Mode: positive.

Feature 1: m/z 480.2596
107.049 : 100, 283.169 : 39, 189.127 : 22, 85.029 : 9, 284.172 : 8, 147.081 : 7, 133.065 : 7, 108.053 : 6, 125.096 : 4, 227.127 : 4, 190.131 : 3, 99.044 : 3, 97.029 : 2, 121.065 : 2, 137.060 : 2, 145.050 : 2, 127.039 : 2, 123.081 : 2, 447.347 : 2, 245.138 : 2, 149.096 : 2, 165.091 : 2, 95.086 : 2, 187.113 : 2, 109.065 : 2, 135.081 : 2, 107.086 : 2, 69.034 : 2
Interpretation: Neutral formula C25H34O8 ([M+NH4]+); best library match 2-[1,7-bis(4-hydroxyphenyl)heptan-3-yloxy]-6-(hydroxymethyl)oxane-3,4,5-triol, SMILES C(O)C1OC(OC(CCCCc2ccc(O)cc2)CCc2ccc(O)cc2)C(O)C(O)C1O. Regioisomers cannot be ruled out by MS2. Compound class: Phenylpropanoids and polyketides > Diarylheptanoids. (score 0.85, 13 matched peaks). RT = 2.7 min.
Peak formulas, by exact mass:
- 69.034: C4H5O+
- 85.029: C4H5O2+
- 97.029: C5H5O2+
- 107.049: C7H7O+
- 121.065: C8H9O+
- 127.039: C6H7O3+
- 133.065: C9H9O+
- 145.050: C6H9O4+
- 147.081: C10H11O+
- 187.113: C13H15O+
- 189.127: C13H17O+
- 283.169: C19H23O2+

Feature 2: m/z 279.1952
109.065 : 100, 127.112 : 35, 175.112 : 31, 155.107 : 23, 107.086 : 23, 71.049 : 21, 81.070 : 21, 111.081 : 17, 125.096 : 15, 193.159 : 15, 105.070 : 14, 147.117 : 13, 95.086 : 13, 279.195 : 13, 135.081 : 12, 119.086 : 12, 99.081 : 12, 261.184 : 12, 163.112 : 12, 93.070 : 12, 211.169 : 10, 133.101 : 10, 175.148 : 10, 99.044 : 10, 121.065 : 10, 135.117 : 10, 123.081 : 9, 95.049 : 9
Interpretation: Ion formula C17H27O3+; adduct and structure open. (p = 0.99). RT = 2.7 min.
Peak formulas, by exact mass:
- 71.049: C4H7O+
- 81.070: C6H9+
- 93.070: C7H9+
- 95.049: C6H7O+
- 95.086: C7H11+
- 99.044: C5H7O2+
- 99.081: C6H11O+
- 105.070: C8H9+
- 107.086: C8H11+
- 109.065: C7H9O+
- 111.081: C7H11O+
- 119.086: C9H11+
- 121.065: C8H9O+
- 123.081: C8H11O+
- 125.096: C8H13O+
- 127.112: C8H15O+
- 133.101: C10H13+
- 135.081: C9H11O+
- 135.117: C10H15+
- 147.117: C11H15+
- 155.107: C9H15O2+
- 163.112: C11H15O+
- 175.112: C12H15O+
- 175.148: C13H19+
- 193.159: C13H21O+
- 211.169: C13H23O2+
- 261.184: C17H25O2+
- 279.195: precursor

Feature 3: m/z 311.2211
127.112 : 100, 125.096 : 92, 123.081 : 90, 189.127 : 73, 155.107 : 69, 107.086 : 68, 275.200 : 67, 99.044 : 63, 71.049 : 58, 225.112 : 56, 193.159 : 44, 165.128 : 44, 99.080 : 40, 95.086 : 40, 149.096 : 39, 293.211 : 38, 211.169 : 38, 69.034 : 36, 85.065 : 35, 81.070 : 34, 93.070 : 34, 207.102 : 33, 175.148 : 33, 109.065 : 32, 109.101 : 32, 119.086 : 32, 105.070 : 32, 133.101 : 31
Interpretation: Ion formula C18H31O4+; adduct and structure open. (p = 1.00). RT = 2.7 min.
Peak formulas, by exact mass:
- 69.034: C4H5O+
- 71.049: C4H7O+
- 81.070: C6H9+
- 85.065: C5H9O+
- 93.070: C7H9+
- 95.086: C7H11+
- 99.044: C5H7O2+
- 99.080: C6H11O+
- 105.070: C8H9+
- 107.086: C8H11+
- 109.065: C7H9O+
- 109.101: C8H13+
- 119.086: C9H11+
- 123.081: C8H11O+
- 125.096: C8H13O+
- 127.112: C8H15O+
- 133.101: C10H13+
- 149.096: C10H13O+
- 155.107: C9H15O2+
- 165.128: C11H17O+
- 175.148: C13H19+
- 193.159: C13H21O+
- 211.169: C13H23O2+
- 225.112: C12H17O4+
- 275.200: C18H27O2+
- 293.211: C18H29O3+

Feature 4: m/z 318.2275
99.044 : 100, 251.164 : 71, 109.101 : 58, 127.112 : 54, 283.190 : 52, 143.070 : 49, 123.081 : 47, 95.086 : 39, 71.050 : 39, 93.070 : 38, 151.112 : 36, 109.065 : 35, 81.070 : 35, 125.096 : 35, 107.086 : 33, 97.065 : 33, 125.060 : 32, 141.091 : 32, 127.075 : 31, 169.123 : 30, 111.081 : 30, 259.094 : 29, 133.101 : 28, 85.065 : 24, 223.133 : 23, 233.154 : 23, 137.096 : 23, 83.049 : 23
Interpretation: C16H32NO5+; most likely C16H28O5 as [M+NH4]+. No structure assigned. (p = 0.95). RT = 2.7 min.
Peak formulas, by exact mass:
- 71.050: C4H7O+
- 81.070: C6H9+
- 83.049: C5H7O+
- 85.065: C5H9O+
- 93.070: C7H9+
- 95.086: C7H11+
- 97.065: C6H9O+
- 99.044: C5H7O2+
- 107.086: C8H11+
- 109.065: C7H9O+
- 109.101: C8H13+
- 111.081: C7H11O+
- 123.081: C8H11O+
- 125.060: C7H9O2+
- 125.096: C8H13O+
- 127.075: C7H11O2+
- 127.112: C8H15O+
- 133.101: C10H13+
- 137.096: C9H13O+
- 141.091: C8H13O2+
- 143.070: C7H11O3+
- 151.112: C10H15O+
- 169.123: C10H17O2+
- 223.133: C13H19O3+
- 233.154: C15H21O2+
- 251.164: C15H23O3+
- 283.190: C16H27O4+

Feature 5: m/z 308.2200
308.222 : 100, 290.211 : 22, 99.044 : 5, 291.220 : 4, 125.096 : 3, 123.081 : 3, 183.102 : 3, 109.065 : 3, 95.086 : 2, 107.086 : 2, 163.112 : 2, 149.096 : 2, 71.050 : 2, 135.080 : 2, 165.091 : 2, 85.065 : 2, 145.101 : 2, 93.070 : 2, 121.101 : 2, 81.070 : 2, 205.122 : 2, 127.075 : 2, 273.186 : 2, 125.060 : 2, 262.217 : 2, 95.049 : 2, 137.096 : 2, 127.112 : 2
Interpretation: Ion formula C18H30NO3+; adduct and structure open. (p = 1.00). RT = 2.7 min.
Peak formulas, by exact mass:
- 71.050: C4H7O+
- 81.070: C6H9+
- 85.065: C5H9O+
- 93.070: C7H9+
- 95.049: C6H7O+
- 95.086: C7H11+
- 99.044: C5H7O2+
- 107.086: C8H11+
- 109.065: C7H9O+
- 121.101: C9H13+
- 123.081: C8H11O+
- 125.060: C7H9O2+
- 125.096: C8H13O+
- 127.075: C7H11O2+
- 127.112: C8H15O+
- 135.080: C9H11O+
- 137.096: C9H13O+
- 145.101: C11H13+
- 149.096: C10H13O+
- 163.112: C11H15O+
- 165.091: C10H13O2+
- 183.102: C10H15O3+
- 205.122: C13H17O2+
- 262.217: C17H28NO+
- 273.186: C18H25O2+
- 290.211: C18H28NO2+
- 291.220: C18H29NO2+•
- 308.222: precursor

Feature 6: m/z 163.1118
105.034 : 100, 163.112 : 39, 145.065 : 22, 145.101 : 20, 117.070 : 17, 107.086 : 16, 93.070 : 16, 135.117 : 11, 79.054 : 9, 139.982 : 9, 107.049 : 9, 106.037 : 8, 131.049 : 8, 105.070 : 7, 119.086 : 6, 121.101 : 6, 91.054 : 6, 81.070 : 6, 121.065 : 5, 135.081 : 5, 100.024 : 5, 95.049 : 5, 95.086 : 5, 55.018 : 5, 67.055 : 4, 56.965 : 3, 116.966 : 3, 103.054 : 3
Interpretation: Ion formula C11H15O+; adduct and structure open. (p = 1.00). RT = 2.7 min.
Peak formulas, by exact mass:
- 55.018: C3H3O+
- 67.055: C5H7+
- 79.054: C6H7+
- 81.070: C6H9+
- 91.054: C7H7+
- 93.070: C7H9+
- 95.049: C6H7O+
- 95.086: C7H11+
- 105.034: C7H5O+
- 105.070: C8H9+
- 107.049: C7H7O+
- 107.086: C8H11+
- 117.070: C9H9+
- 119.086: C9H11+
- 121.065: C8H9O+
- 121.101: C9H13+
- 135.081: C9H11O+
- 135.117: C10H15+
- 145.101: C11H13+
- 163.112: precursor

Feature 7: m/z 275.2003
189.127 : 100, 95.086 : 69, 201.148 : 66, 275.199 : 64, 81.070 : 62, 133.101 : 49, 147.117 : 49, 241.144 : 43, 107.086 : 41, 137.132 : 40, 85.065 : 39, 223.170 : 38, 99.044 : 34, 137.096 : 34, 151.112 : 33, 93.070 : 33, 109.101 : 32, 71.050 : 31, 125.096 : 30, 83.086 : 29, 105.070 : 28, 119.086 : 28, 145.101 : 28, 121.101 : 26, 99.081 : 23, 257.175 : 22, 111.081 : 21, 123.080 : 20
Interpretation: Ion formula C18H27O2+; adduct and structure open. (p = 1.00). RT = 2.7 min.
Peak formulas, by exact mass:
- 71.050: C4H7O+
- 81.070: C6H9+
- 83.086: C6H11+
- 85.065: C5H9O+
- 93.070: C7H9+
- 95.086: C7H11+
- 99.044: C5H7O2+
- 99.081: C6H11O+
- 105.070: C8H9+
- 107.086: C8H11+
- 109.101: C8H13+
- 111.081: C7H11O+
- 119.086: C9H11+
- 121.101: C9H13+
- 123.080: C8H11O+
- 125.096: C8H13O+
- 133.101: C10H13+
- 137.096: C9H13O+
- 137.132: C10H17+
- 145.101: C11H13+
- 147.117: C11H15+
- 151.112: C10H15O+
- 189.127: C13H17O+
- 223.170: C14H23O2+
- 275.199: precursor

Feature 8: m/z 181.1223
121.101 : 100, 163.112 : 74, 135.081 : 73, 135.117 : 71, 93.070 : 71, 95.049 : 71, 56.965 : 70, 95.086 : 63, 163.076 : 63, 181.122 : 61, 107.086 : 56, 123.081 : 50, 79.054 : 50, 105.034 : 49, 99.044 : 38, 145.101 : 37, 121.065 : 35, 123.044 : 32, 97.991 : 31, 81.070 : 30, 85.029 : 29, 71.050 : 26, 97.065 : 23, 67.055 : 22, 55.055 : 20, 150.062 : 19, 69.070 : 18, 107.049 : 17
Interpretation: Ion formula C11H17O2+; adduct and structure open. (p = 1.00). RT = 2.7 min.
Peak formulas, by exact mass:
- 55.055: C4H7+
- 67.055: C5H7+
- 69.070: C5H9+
- 71.050: C4H7O+
- 79.054: C6H7+
- 81.070: C6H9+
- 85.029: C4H5O2+
- 93.070: C7H9+
- 95.049: C6H7O+
- 95.086: C7H11+
- 97.065: C6H9O+
- 99.044: C5H7O2+
- 107.049: C7H7O+
- 107.086: C8H11+
- 121.065: C8H9O+
- 121.101: C9H13+
- 123.044: C7H7O2+
- 123.081: C8H11O+
- 135.081: C9H11O+
- 135.117: C10H15+
- 145.101: C11H13+
- 163.112: C11H15O+
- 181.122: precursor

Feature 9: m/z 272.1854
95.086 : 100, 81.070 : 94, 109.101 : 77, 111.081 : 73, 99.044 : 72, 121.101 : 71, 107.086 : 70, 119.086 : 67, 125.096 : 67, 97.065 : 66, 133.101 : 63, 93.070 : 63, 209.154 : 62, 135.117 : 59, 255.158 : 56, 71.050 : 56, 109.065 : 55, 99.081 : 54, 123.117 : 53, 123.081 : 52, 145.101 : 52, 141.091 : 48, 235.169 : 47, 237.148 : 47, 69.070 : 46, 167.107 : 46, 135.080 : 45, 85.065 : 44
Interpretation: Ion formula C14H26NO4+; adduct and structure open. (p = 0.99). RT = 2.7 min.
Peak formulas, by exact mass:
- 69.070: C5H9+
- 71.050: C4H7O+
- 81.070: C6H9+
- 85.065: C5H9O+
- 93.070: C7H9+
- 95.086: C7H11+
- 97.065: C6H9O+
- 99.044: C5H7O2+
- 99.081: C6H11O+
- 107.086: C8H11+
- 109.065: C7H9O+
- 109.101: C8H13+
- 111.081: C7H11O+
- 119.086: C9H11+
- 121.101: C9H13+
- 123.081: C8H11O+
- 123.117: C9H15+
- 125.096: C8H13O+
- 133.101: C10H13+
- 135.080: C9H11O+
- 135.117: C10H15+
- 141.091: C8H13O2+
- 145.101: C11H13+
- 167.107: C10H15O2+
- 209.154: C13H21O2+
- 237.148: C14H21O3+
- 255.158: C14H23O4+

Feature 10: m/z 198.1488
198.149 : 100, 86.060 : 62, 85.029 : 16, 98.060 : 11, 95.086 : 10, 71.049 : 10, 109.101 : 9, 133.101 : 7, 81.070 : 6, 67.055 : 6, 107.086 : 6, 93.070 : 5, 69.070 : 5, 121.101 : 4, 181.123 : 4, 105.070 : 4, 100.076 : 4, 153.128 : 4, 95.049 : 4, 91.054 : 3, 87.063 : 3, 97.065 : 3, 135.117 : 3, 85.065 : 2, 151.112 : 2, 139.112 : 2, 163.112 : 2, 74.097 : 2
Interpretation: Tentative composition C11H20NO2+. (p = 0.81). RT = 2.7 min.
Peak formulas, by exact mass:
- 67.055: C5H7+
- 69.070: C5H9+
- 71.049: C4H7O+
- 81.070: C6H9+
- 85.029: C4H5O2+
- 86.060: C4H8NO+
- 91.054: C7H7+
- 93.070: C7H9+
- 95.049: C6H7O+
- 95.086: C7H11+
- 97.065: C6H9O+
- 98.060: C5H8NO+
- 100.076: C5H10NO+
- 105.070: C8H9+
- 107.086: C8H11+
- 109.101: C8H13+
- 121.101: C9H13+
- 133.101: C10H13+
- 135.117: C10H15+
- 153.128: C10H17O+
- 181.123: C11H17O2+
- 198.149: precursor

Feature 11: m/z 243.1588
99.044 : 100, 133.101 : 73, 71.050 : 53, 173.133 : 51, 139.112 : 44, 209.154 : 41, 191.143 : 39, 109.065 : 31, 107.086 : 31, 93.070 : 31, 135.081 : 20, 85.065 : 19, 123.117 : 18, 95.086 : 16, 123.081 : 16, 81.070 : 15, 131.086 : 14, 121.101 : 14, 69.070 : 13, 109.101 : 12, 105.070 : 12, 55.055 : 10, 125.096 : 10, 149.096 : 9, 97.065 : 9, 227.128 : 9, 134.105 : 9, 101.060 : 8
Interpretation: C13H23O4+; most likely C13H22O4 as [M+H]+. No structure assigned. (p = 0.90). RT = 2.7 min.
Peak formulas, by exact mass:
- 55.055: C4H7+
- 69.070: C5H9+
- 71.050: C4H7O+
- 81.070: C6H9+
- 85.065: C5H9O+
- 93.070: C7H9+
- 95.086: C7H11+
- 97.065: C6H9O+
- 99.044: C5H7O2+
- 101.060: C5H9O2+
- 105.070: C8H9+
- 107.086: C8H11+
- 109.065: C7H9O+
- 109.101: C8H13+
- 121.101: C9H13+
- 123.081: C8H11O+
- 123.117: C9H15+
- 125.096: C8H13O+
- 131.086: C10H11+
- 133.101: C10H13+
- 139.112: C9H15O+
- 149.096: C10H13O+
- 227.128: C12H19O4+

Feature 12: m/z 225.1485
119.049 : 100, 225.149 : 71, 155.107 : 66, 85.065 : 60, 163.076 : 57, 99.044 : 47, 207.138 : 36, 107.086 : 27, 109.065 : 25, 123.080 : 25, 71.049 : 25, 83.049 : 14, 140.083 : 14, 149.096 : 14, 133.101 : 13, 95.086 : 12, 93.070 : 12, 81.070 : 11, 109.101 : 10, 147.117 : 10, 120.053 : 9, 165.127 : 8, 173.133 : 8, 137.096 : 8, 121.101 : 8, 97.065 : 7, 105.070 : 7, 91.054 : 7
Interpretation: Ion formula C13H21O3+; adduct and structure open. (p = 1.00). RT = 2.7 min.
Peak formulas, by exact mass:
- 71.049: C4H7O+
- 81.070: C6H9+
- 83.049: C5H7O+
- 85.065: C5H9O+
- 91.054: C7H7+
- 93.070: C7H9+
- 95.086: C7H11+
- 97.065: C6H9O+
- 99.044: C5H7O2+
- 105.070: C8H9+
- 107.086: C8H11+
- 109.065: C7H9O+
- 109.101: C8H13+
- 119.049: C8H7O+
- 121.101: C9H13+
- 123.080: C8H11O+
- 133.101: C10H13+
- 137.096: C9H13O+
- 147.117: C11H15+
- 149.096: C10H13O+
- 155.107: C9H15O2+
- 163.076: C10H11O2+
- 165.127: C11H17O+
- 207.138: C13H19O2+
- 225.149: precursor

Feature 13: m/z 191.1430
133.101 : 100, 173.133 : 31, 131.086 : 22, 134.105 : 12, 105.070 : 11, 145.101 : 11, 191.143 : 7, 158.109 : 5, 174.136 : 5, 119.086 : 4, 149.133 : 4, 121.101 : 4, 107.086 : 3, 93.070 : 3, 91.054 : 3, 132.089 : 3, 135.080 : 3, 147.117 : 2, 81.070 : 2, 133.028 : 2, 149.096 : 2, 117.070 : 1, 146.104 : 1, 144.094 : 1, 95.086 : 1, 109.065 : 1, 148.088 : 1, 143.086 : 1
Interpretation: Ion formula C13H19O+; adduct and structure open. (p = 1.00). RT = 2.8 min.
Peak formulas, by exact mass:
- 105.070: C8H9+
- 119.086: C9H11+
- 131.086: C10H11+
- 133.101: C10H13+
- 145.101: C11H13+
- 173.133: C13H17+
- 191.143: precursor

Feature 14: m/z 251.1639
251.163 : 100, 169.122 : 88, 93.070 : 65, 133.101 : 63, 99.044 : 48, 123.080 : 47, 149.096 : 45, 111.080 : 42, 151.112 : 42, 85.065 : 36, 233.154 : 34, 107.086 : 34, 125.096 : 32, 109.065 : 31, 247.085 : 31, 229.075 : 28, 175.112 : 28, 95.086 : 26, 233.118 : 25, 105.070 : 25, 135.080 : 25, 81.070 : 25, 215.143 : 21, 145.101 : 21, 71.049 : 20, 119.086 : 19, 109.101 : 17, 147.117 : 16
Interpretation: Ion formula C15H23O3+; adduct and structure open. (p = 1.00). RT = 2.8 min.
Peak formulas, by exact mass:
- 71.049: C4H7O+
- 81.070: C6H9+
- 85.065: C5H9O+
- 93.070: C7H9+
- 95.086: C7H11+
- 99.044: C5H7O2+
- 105.070: C8H9+
- 107.086: C8H11+
- 109.065: C7H9O+
- 109.101: C8H13+
- 111.080: C7H11O+
- 119.086: C9H11+
- 123.080: C8H11O+
- 125.096: C8H13O+
- 133.101: C10H13+
- 135.080: C9H11O+
- 145.101: C11H13+
- 147.117: C11H15+
- 149.096: C10H13O+
- 151.112: C10H15O+
- 169.122: C10H17O2+
- 175.112: C12H15O+
- 215.143: C15H19O+
- 233.154: C15H21O2+
- 251.163: precursor

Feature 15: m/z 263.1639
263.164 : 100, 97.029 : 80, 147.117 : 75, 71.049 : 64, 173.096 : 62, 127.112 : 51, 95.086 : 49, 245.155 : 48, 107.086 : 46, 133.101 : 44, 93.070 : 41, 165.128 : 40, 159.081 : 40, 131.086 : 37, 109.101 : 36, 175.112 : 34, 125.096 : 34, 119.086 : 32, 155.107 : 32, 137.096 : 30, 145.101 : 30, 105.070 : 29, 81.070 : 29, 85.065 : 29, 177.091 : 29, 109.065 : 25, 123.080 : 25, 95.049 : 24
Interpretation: Ion formula C16H23O3+; adduct and structure open. (p = 1.00). RT = 2.8 min.
Peak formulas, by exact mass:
- 71.049: C4H7O+
- 81.070: C6H9+
- 85.065: C5H9O+
- 93.070: C7H9+
- 95.049: C6H7O+
- 95.086: C7H11+
- 97.029: C5H5O2+
- 105.070: C8H9+
- 107.086: C8H11+
- 109.065: C7H9O+
- 109.101: C8H13+
- 119.086: C9H11+
- 123.080: C8H11O+
- 125.096: C8H13O+
- 127.112: C8H15O+
- 131.086: C10H11+
- 133.101: C10H13+
- 137.096: C9H13O+
- 145.101: C11H13+
- 147.117: C11H15+
- 155.107: C9H15O2+
- 159.081: C11H11O+
- 165.128: C11H17O+
- 173.096: C12H13O+
- 175.112: C12H15O+
- 177.091: C11H13O2+
- 245.155: C16H21O2+
- 263.164: precursor

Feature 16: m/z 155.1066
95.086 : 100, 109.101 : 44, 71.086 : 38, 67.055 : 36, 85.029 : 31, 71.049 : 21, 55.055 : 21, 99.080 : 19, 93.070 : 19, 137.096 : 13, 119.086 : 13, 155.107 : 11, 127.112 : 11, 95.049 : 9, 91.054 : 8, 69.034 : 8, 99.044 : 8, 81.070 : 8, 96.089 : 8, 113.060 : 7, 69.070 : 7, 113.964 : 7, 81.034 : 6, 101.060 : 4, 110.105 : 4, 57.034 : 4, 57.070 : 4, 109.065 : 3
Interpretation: Ion formula C9H15O2+; adduct and structure open. (p = 1.00). RT = 2.8 min.
Peak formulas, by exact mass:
- 55.055: C4H7+
- 67.055: C5H7+
- 69.034: C4H5O+
- 69.070: C5H9+
- 71.049: C4H7O+
- 71.086: C5H11+
- 81.034: C5H5O+
- 81.070: C6H9+
- 85.029: C4H5O2+
- 91.054: C7H7+
- 93.070: C7H9+
- 95.049: C6H7O+
- 95.086: C7H11+
- 99.044: C5H7O2+
- 99.080: C6H11O+
- 101.060: C5H9O2+
- 109.101: C8H13+
- 113.060: C6H9O2+
- 119.086: C9H11+
- 127.112: C8H15O+
- 137.096: C9H13O+
- 155.107: precursor

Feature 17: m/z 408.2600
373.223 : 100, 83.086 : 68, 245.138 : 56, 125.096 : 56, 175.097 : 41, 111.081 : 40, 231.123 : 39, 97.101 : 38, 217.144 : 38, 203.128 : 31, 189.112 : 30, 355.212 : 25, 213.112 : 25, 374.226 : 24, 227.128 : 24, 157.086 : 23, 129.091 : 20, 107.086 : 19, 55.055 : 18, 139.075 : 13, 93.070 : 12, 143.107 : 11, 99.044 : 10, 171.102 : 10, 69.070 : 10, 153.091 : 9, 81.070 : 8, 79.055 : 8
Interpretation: C19H38NO8+; most likely C19H34O8 as [M+NH4]+. No structure assigned. (p = 0.99). RT = 2.8 min.
Peak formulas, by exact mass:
- 55.055: C4H7+
- 69.070: C5H9+
- 79.055: C6H7+
- 81.070: C6H9+
- 83.086: C6H11+
- 93.070: C7H9+
- 97.101: C7H13+
- 99.044: C5H7O2+
- 107.086: C8H11+
- 111.081: C7H11O+
- 125.096: C8H13O+
- 129.091: C7H13O2+
- 139.075: C8H11O2+
- 143.107: C8H15O2+
- 153.091: C9H13O2+
- 157.086: C8H13O3+
- 171.102: C9H15O3+
- 175.097: C8H15O4+
- 189.112: C9H17O4+
- 203.128: C10H19O4+
- 213.112: C11H17O4+
- 217.144: C11H21O4+
- 231.123: C11H19O5+
- 245.138: C12H21O5+
- 355.212: C19H31O6+
- 373.223: C19H33O7+

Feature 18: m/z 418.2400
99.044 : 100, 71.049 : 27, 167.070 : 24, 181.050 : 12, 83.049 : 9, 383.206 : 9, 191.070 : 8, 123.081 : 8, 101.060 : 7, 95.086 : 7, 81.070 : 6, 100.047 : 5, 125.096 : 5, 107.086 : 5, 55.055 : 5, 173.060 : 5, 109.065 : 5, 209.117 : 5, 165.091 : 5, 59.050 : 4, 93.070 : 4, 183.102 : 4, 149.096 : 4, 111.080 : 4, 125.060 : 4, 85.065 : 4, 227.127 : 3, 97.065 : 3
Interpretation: C20H36NO8+; most likely C20H32O8 as [M+NH4]+. No structure assigned. (p = 0.93). RT = 2.8 min.
Peak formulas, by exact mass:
- 55.055: C4H7+
- 59.050: C3H7O+
- 71.049: C4H7O+
- 81.070: C6H9+
- 83.049: C5H7O+
- 93.070: C7H9+
- 95.086: C7H11+
- 99.044: C5H7O2+
- 101.060: C5H9O2+
- 107.086: C8H11+
- 109.065: C7H9O+
- 123.081: C8H11O+
- 125.096: C8H13O+
- 165.091: C10H13O2+
- 167.070: C9H11O3+
- 173.060: C11H9O2+
- 181.050: C9H9O4+
- 191.070: C11H11O3+
- 209.117: C12H17O3+
- 383.206: C20H31O7+

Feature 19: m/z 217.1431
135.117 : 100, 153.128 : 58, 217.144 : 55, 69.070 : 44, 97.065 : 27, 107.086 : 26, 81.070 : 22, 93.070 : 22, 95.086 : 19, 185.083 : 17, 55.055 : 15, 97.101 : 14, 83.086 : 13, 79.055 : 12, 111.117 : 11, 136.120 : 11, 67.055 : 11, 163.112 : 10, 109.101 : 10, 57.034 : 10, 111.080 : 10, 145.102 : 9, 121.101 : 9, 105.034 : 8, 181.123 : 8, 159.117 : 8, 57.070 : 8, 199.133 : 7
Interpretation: Ion formula C11H21O4+; adduct and structure open. (p = 1.00) Possibly an in-source product of scan 17. RT = 2.8 min.
Peak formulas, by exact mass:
- 55.055: C4H7+
- 57.034: C3H5O+
- 57.070: C4H9+
- 67.055: C5H7+
- 69.070: C5H9+
- 79.055: C6H7+
- 81.070: C6H9+
- 83.086: C6H11+
- 93.070: C7H9+
- 95.086: C7H11+
- 97.065: C6H9O+
- 97.101: C7H13+
- 105.034: C7H5O+
- 107.086: C8H11+
- 109.101: C8H13+
- 111.080: C7H11O+
- 111.117: C8H15+
- 121.101: C9H13+
- 135.117: C10H15+
- 145.102: C11H13+
- 153.128: C10H17O+
- 163.112: C11H15O+
- 181.123: C11H17O2+
- 199.133: C11H19O3+
- 217.144: precursor

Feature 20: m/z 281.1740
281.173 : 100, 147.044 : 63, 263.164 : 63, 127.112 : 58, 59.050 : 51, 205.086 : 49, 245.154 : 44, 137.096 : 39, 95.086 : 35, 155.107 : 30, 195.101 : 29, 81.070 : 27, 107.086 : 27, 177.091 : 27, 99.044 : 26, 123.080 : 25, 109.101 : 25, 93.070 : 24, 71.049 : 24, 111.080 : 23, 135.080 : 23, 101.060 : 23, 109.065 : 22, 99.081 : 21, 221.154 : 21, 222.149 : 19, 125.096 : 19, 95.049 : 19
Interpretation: No annotation. RT = 2.8 min

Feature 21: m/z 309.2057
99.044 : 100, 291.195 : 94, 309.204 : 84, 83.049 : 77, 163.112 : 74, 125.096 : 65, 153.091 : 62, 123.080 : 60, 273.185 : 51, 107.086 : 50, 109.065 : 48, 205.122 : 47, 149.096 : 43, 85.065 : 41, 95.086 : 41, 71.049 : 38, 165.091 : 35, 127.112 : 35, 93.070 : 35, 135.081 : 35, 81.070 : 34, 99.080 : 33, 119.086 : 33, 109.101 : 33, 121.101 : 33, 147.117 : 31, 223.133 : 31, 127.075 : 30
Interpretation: No confident match or formula. RT = 2.9 min

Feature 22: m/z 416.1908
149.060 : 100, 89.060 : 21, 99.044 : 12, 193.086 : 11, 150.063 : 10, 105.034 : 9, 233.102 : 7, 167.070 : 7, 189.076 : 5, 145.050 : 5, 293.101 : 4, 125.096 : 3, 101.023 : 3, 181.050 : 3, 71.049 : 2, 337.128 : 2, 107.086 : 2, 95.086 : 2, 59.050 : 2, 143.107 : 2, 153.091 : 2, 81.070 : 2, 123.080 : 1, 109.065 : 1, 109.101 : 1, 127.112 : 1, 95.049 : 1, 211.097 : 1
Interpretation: C19H30NO9+; most likely C19H26O9 as [M+NH4]+. No structure assigned. Likely class: Benzene and substituted derivatives. (p = 0.94). RT = 2.9 min.
Candidates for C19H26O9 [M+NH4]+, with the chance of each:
- O=C(CCC(=O)OCCOCCOC(=O)c1ccccc1)OCCOCCO (in silico), p=0.11
- none of these, p=0.89
Peak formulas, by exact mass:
- 89.060: C4H9O2+
- 99.044: C5H7O2+
- 105.034: C7H5O+
- 145.050: C6H9O4+
- 149.060: C9H9O2+
- 167.070: C9H11O3+
- 189.076: C8H13O5+
- 193.086: C11H13O3+
- 233.102: C10H17O6+

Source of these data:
Species: Homo sapiens
Mass spectrometer: Q Exactive
Method: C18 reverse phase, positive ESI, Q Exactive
Extract: ethanol-water (9:1)
Material: arm skin swab
Time: day 7
Tags: SEED, untargeted metabolomics, fecal
Repository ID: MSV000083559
